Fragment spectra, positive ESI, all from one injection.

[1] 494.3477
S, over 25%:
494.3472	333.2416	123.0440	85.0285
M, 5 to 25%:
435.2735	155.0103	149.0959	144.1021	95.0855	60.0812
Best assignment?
acylcarnitine; CAR 21:4;O2; C28H47NO6; [M+H]+. The places of the oxygens and of any double bond are not determined. Retention 4.6 min.
Peak assignments: m/z 494.3472 C28H48NO6+ (precursor) | m/z 435.2735 C25H39O6+ (C3H9N lost) | m/z 333.2416 C21H33O3+ | m/z 149.0959 C10H13O+ | m/z 144.1021 C7H14NO2+ | m/z 123.0440 C7H7O2+ | m/z 95.0855 C7H11+ | m/z 85.0285 C4H5O2+ | m/z 60.0812 C3H10N+

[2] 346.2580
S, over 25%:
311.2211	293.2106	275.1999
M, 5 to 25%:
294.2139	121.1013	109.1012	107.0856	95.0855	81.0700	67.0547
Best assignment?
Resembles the [M+NH4]+ spectrum of alprostadil (CCCCCC(O)C=CC1C(O)CC(=O)C1CCCCCCC(=O)O, m/z 372.2744); the precursor differs by -C2H2. That gives C18H32O5 ([M+NH4]+). The link is tentative. Retention 4.6 min.
Peak assignments: m/z 311.2211 C18H31O4+ (H2O + NH3 lost) | m/z 293.2106 C18H29O3+ (2 H2O + NH3 lost) | m/z 275.1999 C18H27O2+ (H9NO3 lost) | m/z 121.1013 C9H13+ | m/z 109.1012 C8H13+ | m/z 107.0856 C8H11+ | m/z 95.0855 C7H11+ | m/z 81.0700 C6H9+ | m/z 67.0547 C5H7+

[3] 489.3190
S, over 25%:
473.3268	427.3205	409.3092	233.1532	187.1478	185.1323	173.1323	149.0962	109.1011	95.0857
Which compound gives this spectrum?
Tentative composition C29H45O6+. Another ion of the same compound would help confirm this. Estimated probability 0.85. Retention 4.6 min.
Peak assignments: m/z 427.3205 C28H43O3+ (CH2O3 lost) | m/z 409.3092 C28H41O2+ (CH4O4 lost) | m/z 233.1532 C15H21O2+ | m/z 187.1478 C14H19+ | m/z 185.1323 C14H17+ | m/z 173.1323 C13H17+ | m/z 149.0962 C10H13O+ | m/z 109.1011 C8H13+ | m/z 95.0857 C7H11+

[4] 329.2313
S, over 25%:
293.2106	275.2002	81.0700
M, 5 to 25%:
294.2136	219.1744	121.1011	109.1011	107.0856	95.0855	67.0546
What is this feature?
Composition C18H33O5+; not identified further. Class: Fatty Acyls. Estimated probability 1.00. Retention 4.6 min.
Peak assignments: m/z 293.2106 C18H29O3+ (2 H2O lost) | m/z 275.2002 C18H27O2+ (3 H2O lost) | m/z 219.1744 C15H23O+ | m/z 121.1011 C9H13+ | m/z 109.1011 C8H13+ | m/z 107.0856 C8H11+ | m/z 95.0855 C7H11+ | m/z 81.0700 C6H9+ | m/z 67.0546 C5H7+

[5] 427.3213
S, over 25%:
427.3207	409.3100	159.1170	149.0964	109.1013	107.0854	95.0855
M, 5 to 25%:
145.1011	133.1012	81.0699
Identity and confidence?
Composition C28H43O3+; not identified further. Estimated probability 1.00. Co-elutes with scan 3, which gives this ion as a fragment: possibly formed in the source. Retention 4.6 min.
Peak assignments: m/z 427.3207 C28H43O3+ (precursor) | m/z 409.3100 C28H41O2+ (H2O lost) | m/z 159.1170 C12H15+ | m/z 149.0964 C10H13O+ | m/z 145.1011 C11H13+ | m/z 133.1012 C10H13+ | m/z 109.1013 C8H13+ | m/z 107.0854 C8H11+ | m/z 95.0855 C7H11+ | m/z 81.0699 C6H9+

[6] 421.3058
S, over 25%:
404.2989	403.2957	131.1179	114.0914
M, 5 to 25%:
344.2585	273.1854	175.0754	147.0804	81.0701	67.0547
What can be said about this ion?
Likely formula C24H40N2O4 ([M+H]+, ion C24H41N2O4+). Estimated probability 0.83. Retention 4.6 min.
Peak assignments: m/z 403.2957 C24H39N2O3+ (H2O lost) | m/z 344.2585 C22H34NO2+ (C2H7NO2 lost) | m/z 273.1854 C18H25O2+ | m/z 175.0754 C11H11O2+ | m/z 147.0804 C10H11O+ | m/z 131.1179 C6H15N2O+ | m/z 114.0914 C6H12NO+ | m/z 81.0701 C6H9+ | m/z 67.0547 C5H7+

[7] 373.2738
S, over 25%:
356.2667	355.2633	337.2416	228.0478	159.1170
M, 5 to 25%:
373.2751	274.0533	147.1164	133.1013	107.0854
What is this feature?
Composition C24H37O3+; not identified further. Possibly formed in the source. Estimated probability 1.00. Retention 4.7 min.
Peak assignments: m/z 373.2751 C24H37O3+ (precursor) | m/z 355.2633 C24H35O2+ (H2O lost) | m/z 159.1170 C12H15+ | m/z 147.1164 C11H15+ | m/z 133.1013 C10H13+ | m/z 107.0854 C8H11+

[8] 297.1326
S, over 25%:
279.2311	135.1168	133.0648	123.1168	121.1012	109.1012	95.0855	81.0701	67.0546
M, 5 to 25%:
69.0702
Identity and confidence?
Likely formula C15H20O6 ([M+H]+, ion C15H21O6+). Estimated probability 0.87. Retention 4.7 min.
Peak assignments: m/z 135.1168 C10H15+ | m/z 133.0648 C9H9O+ | m/z 123.1168 C9H15+ | m/z 121.1012 C9H13+ | m/z 109.1012 C8H13+ | m/z 95.0855 C7H11+ | m/z 81.0701 C6H9+ | m/z 69.0702 C5H9+ | m/z 67.0546 C5H7+

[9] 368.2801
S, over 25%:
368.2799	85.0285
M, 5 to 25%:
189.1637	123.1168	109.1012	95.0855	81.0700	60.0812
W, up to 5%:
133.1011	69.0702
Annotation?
Fragments are those of a acylcarnitine. Mass fits CAR 14:2, C21H37NO4, as [M+H]+. Retention 4.7 min.
Peak assignments: m/z 368.2799 C21H38NO4+ (precursor) | m/z 189.1637 C14H21+ | m/z 133.1011 C10H13+ | m/z 123.1168 C9H15+ | m/z 109.1012 C8H13+ | m/z 95.0855 C7H11+ | m/z 85.0285 C4H5O2+ | m/z 81.0700 C6H9+ | m/z 69.0702 C5H9+ | m/z 60.0812 C3H10N+

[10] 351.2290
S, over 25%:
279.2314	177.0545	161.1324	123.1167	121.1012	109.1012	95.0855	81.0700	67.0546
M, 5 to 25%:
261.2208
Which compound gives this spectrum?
Composition C24H31O2+; not identified further. Possibly formed in the source. Estimated probability 0.92. Retention 4.7 min.
Peak assignments: m/z 161.1324 C12H17+ | m/z 123.1167 C9H15+ | m/z 121.1012 C9H13+ | m/z 109.1012 C8H13+ | m/z 95.0855 C7H11+ | m/z 81.0700 C6H9+ | m/z 67.0546 C5H7+

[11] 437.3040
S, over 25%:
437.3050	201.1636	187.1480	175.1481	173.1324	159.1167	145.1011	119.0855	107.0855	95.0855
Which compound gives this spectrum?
Composition C29H41O3+; not identified further. Estimated probability 1.00. Retention 4.7 min.
Peak assignments: m/z 437.3050 C29H41O3+ (precursor) | m/z 201.1636 C15H21+ | m/z 187.1480 C14H19+ | m/z 175.1481 C13H19+ | m/z 173.1324 C13H17+ | m/z 159.1167 C12H15+ | m/z 145.1011 C11H13+ | m/z 119.0855 C9H11+ | m/z 107.0855 C8H11+ | m/z 95.0855 C7H11+

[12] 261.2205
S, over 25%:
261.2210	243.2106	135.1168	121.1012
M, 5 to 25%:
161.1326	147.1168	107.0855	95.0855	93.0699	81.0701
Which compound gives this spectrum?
Composition C18H29O+; not identified further. Estimated probability 1.00. Retention 4.7 min.
Peak assignments: m/z 261.2210 C18H29O+ (precursor) | m/z 243.2106 C18H27+ (H2O lost) | m/z 161.1326 C12H17+ | m/z 147.1168 C11H15+ | m/z 135.1168 C10H15+ | m/z 121.1012 C9H13+ | m/z 107.0855 C8H11+ | m/z 95.0855 C7H11+ | m/z 93.0699 C7H9+ | m/z 81.0701 C6H9+

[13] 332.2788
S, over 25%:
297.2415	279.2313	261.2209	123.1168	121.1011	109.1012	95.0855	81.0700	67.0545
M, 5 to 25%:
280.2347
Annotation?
Likely formula C18H34O4 ([M+NH4]+, ion C18H38NO4+). Estimated probability 0.98. Retention 4.7 min.
Peak assignments: m/z 297.2415 C18H33O3+ (H2O + NH3 lost) | m/z 279.2313 C18H31O2+ (2 H2O + NH3 lost) | m/z 261.2209 C18H29O+ (H9NO3 lost) | m/z 123.1168 C9H15+ | m/z 121.1011 C9H13+ | m/z 109.1012 C8H13+ | m/z 95.0855 C7H11+ | m/z 81.0700 C6H9+ | m/z 67.0545 C5H7+

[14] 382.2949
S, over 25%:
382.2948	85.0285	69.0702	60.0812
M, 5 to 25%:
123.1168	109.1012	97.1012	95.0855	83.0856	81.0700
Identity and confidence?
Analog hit: CAR 18:2 | [M+H]+ | delta -42.0470 | -C3H6. Likely C22H39NO4, observed as [M+H]+. Most simply C3H6 fewer (shorter chain), position undetermined. The formula is firmer than the structure. Retention 4.7 min.
Peak assignments: m/z 382.2948 C22H40NO4+ (precursor) | m/z 123.1168 C9H15+ | m/z 109.1012 C8H13+ | m/z 97.1012 C7H13+ | m/z 95.0855 C7H11+ | m/z 85.0285 C4H5O2+ | m/z 83.0856 C6H11+ | m/z 81.0700 C6H9+ | m/z 69.0702 C5H9+ | m/z 60.0812 C3H10N+

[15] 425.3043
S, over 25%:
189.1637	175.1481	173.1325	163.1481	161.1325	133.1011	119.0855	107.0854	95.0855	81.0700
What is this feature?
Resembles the [M+H]+ spectrum of 3-Hydroxy-11-ursen-28,13-olide (CC1CCC23CCC4(C)C5(C)CCC6C(C)(C)C(O)CCC6(C)C5C=CC4(OC2=O)C3C1C, m/z 455.3520); the precursor differs by -C2H6. Likely C28H40O3, observed as [M+H]+. The scaffold is a hypothesis. Retention 4.7 min.
Peak assignments: m/z 189.1637 C14H21+ | m/z 175.1481 C13H19+ | m/z 173.1325 C13H17+ | m/z 163.1481 C12H19+ | m/z 161.1325 C12H17+ | m/z 133.1011 C10H13+ | m/z 119.0855 C9H11+ | m/z 107.0854 C8H11+ | m/z 95.0855 C7H11+ | m/z 81.0700 C6H9+

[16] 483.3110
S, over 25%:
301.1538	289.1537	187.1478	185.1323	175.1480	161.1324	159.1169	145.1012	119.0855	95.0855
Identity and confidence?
Composition C30H43O5+; not identified further. Estimated probability 0.99. Retention 4.7 min.
Peak assignments: m/z 187.1478 C14H19+ | m/z 185.1323 C14H17+ | m/z 175.1480 C13H19+ | m/z 161.1324 C12H17+ | m/z 159.1169 C12H15+ | m/z 145.1012 C11H13+ | m/z 119.0855 C9H11+ | m/z 95.0855 C7H11+

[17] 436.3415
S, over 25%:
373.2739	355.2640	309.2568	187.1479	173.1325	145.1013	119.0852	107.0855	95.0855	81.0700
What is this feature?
Composition C26H46NO4+; not identified further. Estimated probability 1.00. Retention 4.8 min.
Peak assignments: m/z 373.2739 C24H37O3+ (C2H9NO lost) | m/z 355.2640 C24H35O2+ (C2H11NO2 lost) | m/z 309.2568 C23H33+ | m/z 187.1479 C14H19+ | m/z 173.1325 C13H17+ | m/z 145.1013 C11H13+ | m/z 119.0852 C9H11+ | m/z 107.0855 C8H11+ | m/z 95.0855 C7H11+ | m/z 81.0700 C6H9+

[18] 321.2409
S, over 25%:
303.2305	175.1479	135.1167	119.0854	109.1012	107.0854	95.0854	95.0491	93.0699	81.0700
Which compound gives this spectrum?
Likely formula C20H32O3 ([M+H]+, ion C20H33O3+). Estimated probability 0.77. Retention 4.8 min.
Peak assignments: m/z 303.2305 C20H31O2+ (H2O lost) | m/z 175.1479 C13H19+ | m/z 135.1167 C10H15+ | m/z 119.0854 C9H11+ | m/z 109.1012 C8H13+ | m/z 107.0854 C8H11+ | m/z 95.0854 C7H11+ | m/z 95.0491 C6H7O+ | m/z 93.0699 C7H9+ | m/z 81.0700 C6H9+

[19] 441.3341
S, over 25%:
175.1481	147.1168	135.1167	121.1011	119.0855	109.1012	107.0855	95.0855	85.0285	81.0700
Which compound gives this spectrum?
Composition C29H45O3+; not identified further. Class: Prenol lipids. Estimated probability 1.00. Retention 4.8 min.
Peak assignments: m/z 175.1481 C13H19+ | m/z 147.1168 C11H15+ | m/z 135.1167 C10H15+ | m/z 121.1011 C9H13+ | m/z 119.0855 C9H11+ | m/z 109.1012 C8H13+ | m/z 107.0855 C8H11+ | m/z 95.0855 C7H11+ | m/z 85.0285 C4H5O2+ | m/z 81.0700 C6H9+

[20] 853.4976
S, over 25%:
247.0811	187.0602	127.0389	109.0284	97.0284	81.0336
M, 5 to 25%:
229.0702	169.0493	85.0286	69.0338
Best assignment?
Likely formula C45H72O15 ([M+H]+, ion C45H73O15+). Estimated probability 0.96. Retention 4.8 min.
Peak assignments: m/z 247.0811 C10H15O7+ | m/z 229.0702 C10H13O6+ | m/z 187.0602 C8H11O5+ | m/z 169.0493 C8H9O4+ | m/z 127.0389 C6H7O3+ | m/z 109.0284 C6H5O2+ | m/z 97.0284 C5H5O2+ | m/z 85.0286 C4H5O2+ | m/z 81.0336 C5H5O+ | m/z 69.0338 C4H5O+

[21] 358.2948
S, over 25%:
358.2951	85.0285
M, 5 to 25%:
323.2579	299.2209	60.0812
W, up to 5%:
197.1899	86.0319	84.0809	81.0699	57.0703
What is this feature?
CAR 13:0, C20H39NO4, [M+H]+; acylcarnitine by its class-specific fragments. Branching and the place of the chain on the backbone are not determined. Retention 4.8 min.
Peak assignments: m/z 358.2951 C20H40NO4+ (precursor) | m/z 323.2579 C20H35O3+ (H2O + NH3 lost) | m/z 299.2209 C17H31O4+ (C3H9N lost) | m/z 197.1899 C13H25O+ | m/z 85.0285 C4H5O2+ | m/z 84.0809 C5H10N+ | m/z 60.0812 C3H10N+

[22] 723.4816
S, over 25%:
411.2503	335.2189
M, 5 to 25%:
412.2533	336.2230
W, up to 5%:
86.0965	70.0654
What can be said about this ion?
Not annotated. Retention 4.8 min.

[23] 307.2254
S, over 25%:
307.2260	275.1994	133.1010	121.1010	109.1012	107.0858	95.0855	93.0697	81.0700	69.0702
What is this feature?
Composition C19H31O3+; not identified further. Estimated probability 1.00. Retention 4.8 min.
Peak assignments: m/z 307.2260 C19H31O3+ (precursor) | m/z 275.1994 C18H27O2+ (CH4O lost) | m/z 133.1010 C10H13+ | m/z 121.1010 C9H13+ | m/z 109.1012 C8H13+ | m/z 107.0858 C8H11+ | m/z 95.0855 C7H11+ | m/z 93.0697 C7H9+ | m/z 81.0700 C6H9+ | m/z 69.0702 C5H9+

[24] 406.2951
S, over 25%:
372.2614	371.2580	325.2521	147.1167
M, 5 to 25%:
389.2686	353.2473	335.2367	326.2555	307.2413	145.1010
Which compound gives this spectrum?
Likely formula C24H36O4 ([M+NH4]+, ion C24H40NO4+). Estimated probability 0.98. Retention 4.8 min.
Candidates for C24H36O4 [M+NH4]+, with the chance of each: 3,12-Diketocholanic acid, CC(CCC(=O)O)C1CCC2C3CCC4CC(=O)CCC4(C)C3CC(=O)C12C 0.45 | 3,7-Diketocholanic acid, CC(CCC(=O)O)C1CCC2C3C(=O)CC4CC(=O)CCC4(C)C3CCC12C 0.07 | not listed 0.48
Peak assignments: m/z 389.2686 C24H37O4+ (NH3 lost) | m/z 371.2580 C24H35O3+ (H2O + NH3 lost) | m/z 353.2473 C24H33O2+ (2 H2O + NH3 lost) | m/z 335.2367 C24H31O+ (H9NO3 lost) | m/z 325.2521 C23H33O+ (CH7NO3 lost) | m/z 307.2413 C23H31+ (CH9NO4 lost) | m/z 147.1167 C11H15+ | m/z 145.1010 C11H13+

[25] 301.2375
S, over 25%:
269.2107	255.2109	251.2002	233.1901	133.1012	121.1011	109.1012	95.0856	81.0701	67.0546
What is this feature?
Likely formula C17H32O4 ([M+H]+, ion C17H33O4+). Class: Fatty Acyls. Estimated probability 0.98. Retention 4.9 min.
Candidates for C17H32O4 [M+H]+, with the chance of each: methyl 16-hydroxy-9-oxohexadecanoate, COC(=O)CCCCCCCC(=O)CCCCCCCO 0.49 | methyl 16-hydroxy-8-oxohexadecanoate, COC(=O)CCCCCCC(=O)CCCCCCCCO 0.05 | not listed 0.46
Peak assignments: m/z 269.2107 C16H29O3+ (CH4O lost) | m/z 251.2002 C16H27O2+ (CH6O2 lost) | m/z 233.1901 C16H25O+ (CH8O3 lost) | m/z 133.1012 C10H13+ | m/z 121.1011 C9H13+ | m/z 109.1012 C8H13+ | m/z 95.0856 C7H11+ | m/z 81.0701 C6H9+ | m/z 67.0546 C5H7+

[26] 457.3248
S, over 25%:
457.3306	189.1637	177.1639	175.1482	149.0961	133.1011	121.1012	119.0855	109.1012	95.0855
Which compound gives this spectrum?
Precursor ion composition C30H43F2O+; no structure assigned. Retention 4.9 min.
Peak assignments: m/z 457.3306 C30H43F2O+ (precursor) | m/z 149.0961 C10H13O+ | m/z 133.1011 C10H13+ | m/z 121.1012 C9H13+ | m/z 119.0855 C9H11+ | m/z 109.1012 C8H13+ | m/z 95.0855 C7H11+

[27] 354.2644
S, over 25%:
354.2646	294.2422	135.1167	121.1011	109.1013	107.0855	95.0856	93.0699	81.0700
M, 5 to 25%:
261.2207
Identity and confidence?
Composition C20H36NO4+; not identified further. Estimated probability 1.00. Retention 4.9 min.
Peak assignments: m/z 354.2646 C20H36NO4+ (precursor) | m/z 294.2422 C18H32NO2+ (C2H4O2 lost) | m/z 261.2207 C18H29O+ (C2H7NO3 lost) | m/z 135.1167 C10H15+ | m/z 121.1011 C9H13+ | m/z 109.1013 C8H13+ | m/z 107.0855 C8H11+ | m/z 95.0856 C7H11+ | m/z 93.0699 C7H9+ | m/z 81.0700 C6H9+

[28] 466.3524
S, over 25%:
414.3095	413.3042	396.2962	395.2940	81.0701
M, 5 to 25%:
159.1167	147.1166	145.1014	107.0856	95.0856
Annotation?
Likely formula C27H44O5 ([M+NH4]+, ion C27H48NO5+). Class: Steroids and steroid derivatives. Estimated probability 0.92. Retention 4.9 min.
Candidates for C27H44O5 [M+NH4]+, with the chance of each: CC(=CCCC(C)C1CCC2C3C(O)CC4CC(O)CCC4(C)C3CC(O)C12C)C(=O)O 0.16 | C=CCC1C(O)C2C(CC(O)C3(C)C(C(C)CCC(=O)O)CCC23)C2(C)CCC(O)CC12 0.07 | not listed 0.77
Peak assignments: m/z 413.3042 C27H41O3+ (2 H2O + NH3 lost) | m/z 395.2940 C27H39O2+ (H9NO3 lost) | m/z 159.1167 C12H15+ | m/z 147.1166 C11H15+ | m/z 145.1014 C11H13+ | m/z 107.0856 C8H11+ | m/z 95.0856 C7H11+ | m/z 81.0701 C6H9+

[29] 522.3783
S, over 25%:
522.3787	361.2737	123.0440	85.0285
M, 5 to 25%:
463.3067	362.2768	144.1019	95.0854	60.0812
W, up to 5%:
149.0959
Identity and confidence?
Likely formula C30H51NO6 ([M+H]+, ion C30H52NO6+). Estimated probability 0.95. Retention 4.9 min.
Candidates for C30H51NO6 [M+H]+, with the chance of each: C[N+](C)(C)CC(CC(=O)[O-])OC(=O)CCCCCCCCCCCCCCCCc1cc(O)cc(O)c1 (in silico) 0.18 | CC(CCCCCCCCCCCCCCc1cc(O)cc(O)c1)C(=O)OC(CC(=O)[O-])C[N+](C)(C)C (in silico) 0.03 | not listed 0.79
Peak assignments: m/z 522.3787 C30H52NO6+ (precursor) | m/z 463.3067 C27H43O6+ (C3H9N lost) | m/z 361.2737 C23H37O3+ | m/z 149.0959 C10H13O+ | m/z 144.1019 C7H14NO2+ | m/z 123.0440 C7H7O2+ | m/z 95.0854 C7H11+ | m/z 85.0285 C4H5O2+ | m/z 60.0812 C3H10N+

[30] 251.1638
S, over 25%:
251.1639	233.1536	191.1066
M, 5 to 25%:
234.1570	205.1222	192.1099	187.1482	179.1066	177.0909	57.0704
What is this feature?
Composition C15H23O3+; not identified further. Estimated probability 1.00. Retention 5.0 min.
Peak assignments: m/z 251.1639 C15H23O3+ (precursor) | m/z 233.1536 C15H21O2+ (H2O lost) | m/z 205.1222 C13H17O2+ (C2H6O lost) | m/z 191.1066 C12H15O2+ (C3H8O lost) | m/z 187.1482 C14H19+ (CH2O2 + H2O lost) | m/z 179.1066 C11H15O2+ (C4H8O lost) | m/z 177.0909 C11H13O2+ (C4H10O lost) | m/z 57.0704 C4H9+

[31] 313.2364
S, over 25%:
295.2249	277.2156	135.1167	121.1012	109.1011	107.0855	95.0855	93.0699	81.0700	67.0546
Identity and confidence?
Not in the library, but it fragments like FA 18:2;O offset by +15.9949 = +O. Likely C18H32O4, observed as [M+H]+. Probably an extra oxygen (hydroxylated or oxidized form); the site is not known. Treat the relationship as a lead only. Retention 5.0 min.
Peak assignments: m/z 295.2249 C18H31O3+ (H2O lost) | m/z 277.2156 C18H29O2+ (2 H2O lost) | m/z 135.1167 C10H15+ | m/z 121.1012 C9H13+ | m/z 109.1011 C8H13+ | m/z 107.0855 C8H11+ | m/z 95.0855 C7H11+ | m/z 93.0699 C7H9+ | m/z 81.0700 C6H9+ | m/z 67.0546 C5H7+

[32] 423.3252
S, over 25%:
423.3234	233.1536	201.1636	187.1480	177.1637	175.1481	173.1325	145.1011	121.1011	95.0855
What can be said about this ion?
Composition C29H43O2+; not identified further. Estimated probability 1.00. Retention 5.0 min.
Peak assignments: m/z 423.3234 C29H43O2+ (precursor) | m/z 233.1536 C15H21O2+ | m/z 201.1636 C15H21+ | m/z 187.1480 C14H19+ | m/z 177.1637 C13H21+ | m/z 175.1481 C13H19+ | m/z 173.1325 C13H17+ | m/z 145.1011 C11H13+ | m/z 121.1011 C9H13+ | m/z 95.0855 C7H11+

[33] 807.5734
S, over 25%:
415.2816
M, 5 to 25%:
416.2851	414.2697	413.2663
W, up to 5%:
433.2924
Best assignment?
Composition C48H80NaO8+; not identified further. Class: Steroids and steroid derivatives. Estimated probability 1.00. Retention 5.0 min.

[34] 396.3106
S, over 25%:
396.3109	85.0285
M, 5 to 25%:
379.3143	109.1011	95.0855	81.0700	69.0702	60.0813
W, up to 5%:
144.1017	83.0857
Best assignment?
Composition C23H42NO4+; not identified further. Class: Fatty Acyls. Estimated probability 1.00. Retention 5.0 min.
Peak assignments: m/z 396.3109 C23H42NO4+ (precursor) | m/z 144.1017 C7H14NO2+ | m/z 109.1011 C8H13+ | m/z 95.0855 C7H11+ | m/z 85.0285 C4H5O2+ | m/z 83.0857 C6H11+ | m/z 81.0700 C6H9+ | m/z 69.0702 C5H9+ | m/z 60.0813 C3H10N+

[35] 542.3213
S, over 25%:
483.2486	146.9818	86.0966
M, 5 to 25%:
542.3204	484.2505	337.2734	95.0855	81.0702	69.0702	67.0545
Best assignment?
Likely formula C26H50NO7P ([M+Na]+, ion C26H50NNaO7P+). Estimated probability 0.96. Retention 5.0 min.
Peak assignments: m/z 542.3204 C26H50NNaO7P+ (precursor) | m/z 483.2486 C23H41NaO7P+ (C3H9N lost) | m/z 146.9818 C2H5NaO4P+ | m/z 95.0855 C7H11+ | m/z 86.0966 C5H12N+ | m/z 81.0702 C6H9+ | m/z 69.0702 C5H9+ | m/z 67.0545 C5H7+

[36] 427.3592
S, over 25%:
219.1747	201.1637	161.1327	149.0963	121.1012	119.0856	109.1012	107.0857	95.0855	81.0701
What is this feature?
Composition C29H47O2+; not identified further. Class: Prenol lipids. Estimated probability 0.99. Retention 5.0 min.
Peak assignments: m/z 219.1747 C15H23O+ | m/z 201.1637 C15H21+ | m/z 161.1327 C12H17+ | m/z 149.0963 C10H13O+ | m/z 121.1012 C9H13+ | m/z 119.0856 C9H11+ | m/z 109.1012 C8H13+ | m/z 107.0857 C8H11+ | m/z 95.0855 C7H11+ | m/z 81.0701 C6H9+

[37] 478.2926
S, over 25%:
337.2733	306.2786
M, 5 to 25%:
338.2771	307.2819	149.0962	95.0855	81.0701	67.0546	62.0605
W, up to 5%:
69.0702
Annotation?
lysophosphatidylethanolamine; LPE 18:2; C23H44NO7P; [M+H]+. Retention 5.1 min.
Peak assignments: m/z 337.2733 C21H37O3+ | m/z 306.2786 C20H36NO+ | m/z 149.0962 C10H13O+ | m/z 95.0855 C7H11+ | m/z 81.0701 C6H9+ | m/z 69.0702 C5H9+ | m/z 67.0546 C5H7+ | m/z 62.0605 C2H8NO+

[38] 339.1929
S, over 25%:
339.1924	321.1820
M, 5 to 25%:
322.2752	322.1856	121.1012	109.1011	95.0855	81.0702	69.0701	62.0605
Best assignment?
Likely formula C20H28O3 ([M+Na]+, ion C20H28NaO3+). Estimated probability 0.93. Retention 5.1 min.
Candidates for C20H28O3 [M+Na]+, with the chance of each: CC(C)(O)c1ccc2c(c1)CCC1C(C)(C(=O)O)CCCC21C 0.18 | CC1CCC2CC3=C(C(=O)O)C(C=O)CC31C2(C)C1CCCC1 0.06 | CC(C)c1ccc2c(c1)C(O)CC1C(C)(C(=O)O)CCCC21C 0.04 | not listed 0.72
Peak assignments: m/z 339.1924 C20H28NaO3+ (precursor) | m/z 321.1820 C20H26NaO2+ (H2O lost) | m/z 121.1012 C9H13+ | m/z 109.1011 C8H13+ | m/z 95.0855 C7H11+ | m/z 81.0702 C6H9+ | m/z 69.0701 C5H9+

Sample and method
Source: Mus musculus
Mass spectrometer: Q Exactive
Preparation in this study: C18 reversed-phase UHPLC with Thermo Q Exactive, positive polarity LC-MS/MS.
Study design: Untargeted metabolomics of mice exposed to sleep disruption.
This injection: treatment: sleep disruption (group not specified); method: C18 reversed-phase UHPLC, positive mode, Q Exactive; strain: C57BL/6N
Dataset: ONR MouseStudy
Keywords: Sleep disruption
